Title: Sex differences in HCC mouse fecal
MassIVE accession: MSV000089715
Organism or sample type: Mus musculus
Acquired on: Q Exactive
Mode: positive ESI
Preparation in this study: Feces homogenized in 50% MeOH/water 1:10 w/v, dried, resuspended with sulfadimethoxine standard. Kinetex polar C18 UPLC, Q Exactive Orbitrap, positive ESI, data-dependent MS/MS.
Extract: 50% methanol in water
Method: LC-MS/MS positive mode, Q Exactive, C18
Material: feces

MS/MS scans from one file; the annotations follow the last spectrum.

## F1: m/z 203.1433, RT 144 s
159.117 100 C12H15+ loss of C2H4O
119.086 75 C9H11+ loss of C5H8O
203.143 19 precursor
## F2: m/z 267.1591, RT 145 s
267.159 100 precursor
203.143 94 C14H19O+ loss of CH2O2 + H2O
145.101 86 C11H13+
159.117 79 C12H15+
163.112 77 C11H15O+
221.154 73 C14H21O2+ loss of CH2O2
231.138 69 C15H19O2+ loss of 2 H2O
161.133 68 C12H17+
119.086 57 C9H11+
249.149 57 C15H21O3+ loss of H2O
115.075 51 C6H11O2+
187.148 50 C14H19+ loss of CH4O4
189.127 48 C13H17O+ loss of C2H6O3
205.159 47 C14H21O+ loss of CH2O3
105.070 43 C8H9+
113.096 37 C7H13O+
107.086 37 C8H11+
95.086 36 C7H11+
131.086 30 C10H11+
81.070 25 C6H9+
175.149 23 C13H19+ loss of C2H4O4
185.133 21 C14H17+ loss of CH6O4
162.055 16
121.101 15 C9H13+
99.081 13 C6H11O+
149.097 12 C10H13O+
133.101 12 C10H13+
93.070 11 C7H9+
## F3: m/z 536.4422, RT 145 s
536.442 100 precursor
519.415 14 C31H55N2O4+ loss of NH3
448.342 13 C27H46NO4+ loss of C4H12N2
518.433 4 C31H56N3O3+ loss of H2O
323.093 3
297.113 3
501.405 3 C31H53N2O3+ loss of H2O + NH3
84.081 2 C5H10N+
341.103 2
500.423 2 C31H54N3O2+ loss of 2 H2O
424.289 1
265.086 1
462.358 1 C28H48NO4+ loss of C3H10N2
275.220 1
112.112 1 C7H14N+
## F4: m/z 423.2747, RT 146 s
369.243 100 C24H33O3+ loss of 3 H2O
251.180 70
351.232 61 C24H31O2+ loss of H8O4
253.195 56
387.253 38 C24H35O4+ loss of 2 H2O
269.191 29
281.227 24 C21H29+
271.206 20 C19H27O+
345.243 17 C22H33O3+ loss of C2H6O3
333.222 16 C24H29O+ loss of H10O5
299.237 16 C21H31O+
145.101 14 C11H13+
309.223 14 C22H29O+
171.117 14 C13H15+
169.087 13 C9H13O3+
159.117 13 C12H15+
211.148 13 C16H19+
157.101 12 C12H13+
291.212 11 C22H27+
169.102 11 C13H13+
197.132 11 C15H17+
183.117 11 C14H15+
95.086 11 C7H11+
185.133 10 C14H17+
327.232 10 C22H31O2+ loss of C2H8O4
323.236 10 C23H31O+
133.101 10 C10H13+
143.085 9 C11H11+
## F5: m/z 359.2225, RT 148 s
267.175 100 C19H23O+ loss of C3H8O3
359.224 83 precursor
341.212 77 C22H29O3+ loss of H2O
323.201 65 C22H27O2+ loss of 2 H2O
285.185 47 C19H25O2+ loss of C3H6O2
249.164 45 C19H21+
295.207 26 C21H27O+ loss of CH2O2 + H2O
143.085 23 C11H11+
121.065 20 C8H9O+
157.101 17 C12H13+
265.159 17 C19H21O+ loss of C3H10O3
107.086 17 C8H11+
247.147 16 C19H19+
171.117 12 C13H15+
268.182 12 C19H24O+•
145.101 12 C11H13+
169.101 12 C13H13+
119.086 11 C9H11+
131.086 11 C10H11+
209.132 11 C16H17+
133.101 10 C10H13+
147.117 10 C11H15+
313.216 10 C21H29O2+ loss of CH2O2
105.070 10 C8H9+
223.149 9 C17H19+
93.070 9 C7H9+
221.133 9
95.086 8 C7H11+
## F6: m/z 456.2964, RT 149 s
385.237 100 C24H33O4+ loss of H9NO3
403.248 90 C24H35O5+ loss of 2 H2O + NH3
367.227 88 C24H31O3+ loss of H11NO4
421.259 48 C24H37O6+ loss of H2O + NH3
349.216 41
269.190 30
267.175 25
169.086 24 C9H13O3+
297.221 21 C21H29O+
287.201 16
321.221 16 C23H29O+
331.207 15
315.230 14
251.179 13
167.070 11 C9H11O3+
285.184 11
145.101 9 C11H13+
325.217 9 C22H29O2+
249.164 9 C19H21+
339.231 8 C23H31O2+
307.206 8 C22H27O+
343.227 8 C22H31O3+
209.133 7 C16H17+
223.148 7 C17H19+
305.214 7
279.210 7
439.269 7 C24H39O7+ loss of NH3
157.102 7 C12H13+
## F7: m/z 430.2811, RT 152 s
341.212 100 C22H29O3+ loss of H11NO4
359.222 71 C22H31O4+ loss of H9NO3
323.201 46
267.175 29 C19H23O+
313.216 28 C21H29O2+
377.233 20 C22H33O5+ loss of 2 H2O + NH3
295.206 20 C21H27O+
249.164 20
285.186 16 C19H25O2+
395.242 9 C22H35O6+ loss of H2O + NH3
139.075 7 C8H11O2+
305.191 6
239.180 6
145.101 5 C11H13+
349.238 5 C21H33O4+ loss of CH7NO3
277.195 5
331.228 4 C21H31O3+ loss of CH9NO4
209.133 4 C16H17+
## F8: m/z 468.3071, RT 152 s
156.077 100 C6H10N3O2+
110.071 76 C5H8N3+
468.307 63 precursor
## F9: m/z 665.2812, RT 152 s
615.247 100 C33H35N4O8+ loss of CH6O2
303.135 75 C16H19N2O4+
313.118 69 C17H17N2O4+
140.071 60 C7H10NO2+
474.167 59 C26H24N3O6+
285.124 41 C16H17N2O3+
204.066 41 C11H10NO3+
416.161 30 C24H22N3O4+
174.056 29 C10H8NO2+
475.175 24 C28H27O7+
206.081 22 C11H12NO3+
345.145 20 C18H21N2O5+
415.153 19
122.060 14 C7H8NO+
243.113 14 C14H15N2O2+
301.118 14 C16H17N2O4+
331.128 12 C17H19N2O5+
597.236 12 C33H33N4O7+ loss of CH8O3
430.177 11 C25H24N3O4+
456.154 11 C23H24N2O8+•
434.169 9
172.040 8 C10H6NO2+
91.887 8
476.182 7 C26H26N3O6+
414.146 7 C24H20N3O4+
319.129 7 C16H19N2O5+
176.071 7 C10H10NO2+
146.060 7 C9H8NO+
## F10: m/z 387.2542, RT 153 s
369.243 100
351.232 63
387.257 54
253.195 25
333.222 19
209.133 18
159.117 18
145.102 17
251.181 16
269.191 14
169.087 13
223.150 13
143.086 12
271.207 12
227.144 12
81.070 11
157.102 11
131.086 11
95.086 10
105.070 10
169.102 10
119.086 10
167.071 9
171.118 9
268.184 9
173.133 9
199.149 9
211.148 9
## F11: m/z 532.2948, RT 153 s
126.022 100 C2H8NO3S+
335.237 74 C24H31O+
478.263 58 C26H40NO5S+ loss of 3 H2O
353.248 49 C24H33O2+
208.064 41 C7H14NO4S+
496.274 30 C26H42NO6S+ loss of 2 H2O
460.252 29 C26H38NO4S+ loss of H8O4
317.227 17 C24H29+
211.148 14 C16H19+
95.086 13 C7H11+
514.285 13 C26H44NO7S+ loss of H2O
293.227 12
253.159 10 C18H21O+
159.117 9 C12H15+
197.132 9 C15H17+
325.252 8 C23H33O+
307.242 8 C23H31+
261.164 7 C20H21+
253.195 7 C19H25+
196.027 7 C5H10NO5S+
157.102 7 C12H13+
209.133 7 C16H17+
147.117 7 C11H15+
199.149 7 C15H19+
121.101 6 C9H13+
255.212 6 C19H27+
175.112 6 C12H15O+
241.159 6 C17H21O+
## F12: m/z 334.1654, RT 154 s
281.118 100 C18H17O3+ loss of 2 H2O + NH3
133.065 42 C9H9O+
107.049 21 C7H7O+
187.076 21 C12H11O2+
263.107 21 C18H15O2+ loss of H9NO3
205.086 11 C12H13O3+
145.065 10 C10H9O+
239.107 5 C16H15O2+ loss of C2H9NO3
## F13: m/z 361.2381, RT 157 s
325.217 100 C22H29O2+ loss of 2 H2O
251.180 75 C19H23+
343.227 56 C22H31O3+ loss of H2O
269.190 43 C19H25O+ loss of C3H8O3
297.222 17 C21H29O+ loss of CH2O2 + H2O
243.138 16 C16H19O2+
279.211 11 C21H27+ loss of CH6O4
169.101 11 C13H13+
145.101 10 C11H13+
157.101 10 C12H13+
159.118 9 C12H15+
307.207 9 C22H27O+ loss of 3 H2O
315.232 8 C21H31O2+ loss of CH2O2
197.133 8 C15H17+
143.086 8 C11H11+
171.117 7 C13H15+
252.188 7
195.117 7 C15H15+
133.101 6 C10H13+
209.133 6
217.123 6 C14H17O2+
249.165 6 C19H21+
271.169 6 C18H23O2+ loss of C4H10O2
183.117 6 C14H15+
211.148 6 C16H19+
213.163 6 C16H21+
95.086 5 C7H11+
121.101 5 C9H13+
## F14: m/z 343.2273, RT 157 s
325.217 100 C22H29O2+ loss of H2O
251.180 89 C19H23+ loss of C3H8O3
343.228 49 precursor
269.191 43 C19H25O+ loss of C3H6O2
145.102 19 C11H13+
157.102 15 C12H13+
197.133 13 C15H17+
297.221 13 C21H29O+ loss of CH2O2
252.187 13 C19H24+•
169.101 12 C13H13+
159.117 11 C12H15+
171.117 10 C13H15+
195.116 10 C15H15+
143.086 10 C11H11+
279.211 10 C21H27+ loss of CH2O2 + H2O
217.123 10 C14H17O2+
307.207 10 C22H27O+ loss of 2 H2O
249.164 9 C19H21+ loss of C3H10O3
183.117 9 C14H15+
133.101 8 C10H13+
107.086 7 C8H11+
243.138 6 C16H19O2+
209.133 6 C16H17+
223.148 6 C17H19+
271.169 6 C18H23O2+ loss of C4H8O
173.132 6 C13H17+
225.165 6 C17H21+
105.070 6 C8H9+
## F15: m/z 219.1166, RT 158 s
142.087 100 C7H12NO2+ loss of C2H7NS
149.075 41 C5H13N2OS+ loss of C4H6O
219.116 18 precursor
132.048 16 C5H10NOS+ loss of C4H9NO
102.037 12 C4H8NS+
131.064 10 C5H11N2S+ loss of C4H8O2
100.076 7 C5H10NO+
114.038 6 C5H8NS+
148.079 4 C6H14NOS+ loss of C3H5NO
120.048 4 C4H10NOS+ loss of C5H9NO
78.038 4 C2H8NS+
## F16: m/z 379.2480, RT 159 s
325.217 100 C22H29O2+ loss of 3 H2O
251.180 82
343.227 45 C22H31O3+ loss of 2 H2O
269.190 29
297.222 20 C21H29O+ loss of CH6O4
157.101 16 C12H13+
307.207 11 C22H27O+ loss of H8O4
315.232 11 C21H31O2+ loss of CH2O2 + H2O
145.101 11 C11H13+
279.211 10 C21H27+
81.070 10 C6H9+
143.086 9 C11H11+
197.132 9
131.085 9 C10H11+
169.102 8 C13H13+
171.117 8 C13H15+
95.085 8 C7H11+
159.117 7 C12H15+
133.101 7 C10H13+
241.194 7
185.132 7 C14H17+
361.238 7 C22H33O4+ loss of H2O
217.122 7 C14H17O2+
105.070 6 C8H9+
223.148 6
119.085 6 C9H11+
243.139 6
252.186 6
## F17: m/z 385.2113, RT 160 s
220.134 100 C13H18NO2+
237.160 73 C13H21N2O2+
385.215 55 precursor
149.060 18 C9H9O2+
107.049 17 C7H7O+
121.065 5 C8H9O+
219.149 5 C13H19N2O+
## F18: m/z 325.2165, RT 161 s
325.217 100 precursor
251.180 70 C19H23+ loss of C3H6O2
160.076 26
157.102 15 C12H13+
252.188 12 C19H24+•
81.070 12 C6H9+
145.101 9 C11H13+
171.117 8 C13H15+
105.070 7 C8H9+
307.207 7 C22H27O+ loss of H2O
217.123 7 C14H17O2+
143.086 7 C11H11+
131.086 6 C10H11+
197.133 6 C15H17+
159.117 6 C12H15+
185.133 5 C14H17+
183.117 5 C14H15+
223.149 5 C17H19+
169.101 5 C13H13+
107.086 5 C8H11+
133.101 5 C10H13+
259.170 4 C17H23O2+ loss of C5H6
119.086 4 C9H11+
279.211 4 C21H27+ loss of CH2O2
121.101 4 C9H13+
195.117 4 C15H15+
249.164 4 C19H21+ loss of C3H8O2
93.070 4 C7H9+
## F19: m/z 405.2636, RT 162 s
351.233 100 C24H31O2+ loss of 3 H2O
369.243 99 C24H33O3+ loss of 2 H2O
387.253 52 C24H35O4+ loss of H2O
333.222 31 C24H29O+ loss of H8O4
269.189 29 C19H25O+
93.070 22 C7H9+
209.133 20 C16H17+
251.180 18
95.086 16 C7H11+
323.236 16 C23H31O+ loss of CH6O4
157.101 16 C12H13+
159.117 16 C12H15+
405.267 16 precursor
145.101 14 C11H13+
223.149 14
81.070 13 C6H9+
199.149 12 C15H19+
155.085 12 C12H11+
143.086 12 C11H11+
133.102 11 C10H13+
243.138 11 C16H19O2+
341.249 11 C23H33O2+ loss of CH2O2 + H2O
105.070 11 C8H9+
121.102 11 C9H13+
107.086 11 C8H11+
253.196 11 C19H25+
197.133 11 C15H17+
235.149 10
## F20: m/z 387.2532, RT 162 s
387.255 100 precursor
351.232 95 C24H31O2+ loss of 2 H2O
369.243 81 C24H33O3+ loss of H2O
333.222 22 C24H29O+ loss of 3 H2O
209.133 17 C16H17+
157.101 15 C12H13+
251.180 14
269.191 12
145.101 10 C11H13+
95.086 9 C7H11+
105.070 9 C8H9+
133.102 9 C10H13+
211.148 9 C16H19+
227.143 9 C16H19O+
81.070 9
223.149 9 C17H19+
250.172 9
195.117 9 C15H15+
185.134 8 C14H17+
197.133 8 C15H17+
309.187 8
159.117 8 C12H15+
235.148 8
119.086 7 C9H11+
259.170 7 C17H23O2+
169.101 7 C13H13+
143.086 7 C11H11+
183.117 6 C14H15+

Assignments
F1 (203.1433): The ion is C14H19O+.
F2 (267.1591): The ion is C15H23O4+.
F3 (536.4422): The ion is C31H58N3O4+.
F4 (423.2747): C24H39O6+; most likely C24H38O6 as [M+H]+. No structure assigned. Class: Steroids and steroid derivatives.
F5 (359.2225): The ion is C22H31O4+. Co-elutes with F7, which gives this ion as a fragment: possibly formed in the source.
F6 (456.2964): C24H42NO7+; most likely C24H38O7 as [M+NH4]+. No structure assigned. Class: Steroids and steroid derivatives.
F7 (430.2811): C22H40NO7+; most likely C22H36O7 as [M+NH4]+. No structure assigned.
F8 (468.3071): The ion is C24H42N3O6+. Class: Carboxylic acids and derivatives.
F9 (665.2812): C34H41N4O10+; most likely C34H40N4O10 as [M+H]+. No structure assigned. Class: Tetrapyrroles and derivatives.
F10 (387.2542): No confident match or formula.
F11 (532.2948): C26H46NO8S+; most likely C26H45NO8S as [M+H]+. No structure assigned. Class: Steroids and steroid derivatives.
Structure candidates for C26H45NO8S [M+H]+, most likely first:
- CC(CCC(=O)NCCS(=O)(=O)O)C1CCC2(O)C3C(O)CC4CC(O)CC(O)C4(C)C3CCC12C, p=0.04
- CC(CCC(=O)NCCS(=O)(=O)O)C1CCC2C3C(O)C(O)C4CC(O)CCC4(C)C3CC(O)C12C (in silico), p=0.03
- CC(CCC(=O)NCCS(=O)(=O)O)C1C(O)CC2C3C(O)C(O)C4CC(O)CCC4(C)C3CCC21C (in silico), p=0.03
- none of these, p=0.90
F12 (334.1654): The ion is C18H24NO5+.
F13 (361.2381): The ion is C22H33O4+.
F14 (343.2273): The ion is C22H31O3+. Co-elutes with F13, which gives this ion as a fragment: possibly formed in the source.
F15 (219.1166): C9H19N2O2S+; most likely C9H18N2O2S as [M+H]+. No structure assigned. Class: Carboxylic acids and derivatives.
Structure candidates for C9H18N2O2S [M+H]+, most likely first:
- CC(C)C(=O)NCCC(=O)NCCS (in silico), p=0.16
- N-[3-oxo-3-(2-sulfanylethylamino)propyl]butanamide, CCCC(=O)NCCC(=O)NCCS, p=0.08
- none of these, p=0.76
F16 (379.2480): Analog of 3a-7,12-diketo-cholanic-acid (CC(CCC(=O)O)C1CCC2C3C(=O)CC4CC(O)CCC4(C)C3CC(=O)C12C); mass difference -26.0157, -C2H2. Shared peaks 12, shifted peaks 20. Formula C22H34O5, [M+H]+. The scaffold is a hypothesis.
F17 (385.2113): The ion is C22H29N2O4+.
F18 (325.2165): The ion is C22H29O2+.
Structure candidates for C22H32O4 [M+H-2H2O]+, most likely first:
- CC(C(=O)O)C1CCC2C3C=CC4=CC(O)CCC4(C)C3CC(O)C12C (in silico), p=0.10
- none of these, p=0.90
F19 (405.2636): The ion is C24H37O5+. Class: Steroids and steroid derivatives. Possibly formed in the source.
F20 (387.2532): Level 3: related to the [M+H-2H2O]+ ion of 3alpha,6beta,7beta,12alpha-Tetrahydroxy-5beta-cholan-24-oic Acid, CC(CCC(=O)O)C1CCC2C3C(O)C(O)C4CC(O)CCC4(C)C3CC(O)C12C, with -H2 (-2.0157 Da). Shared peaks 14, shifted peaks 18. That gives C24H35O4+. Treat the relationship as a lead only. May be an in-source fragment of F19.
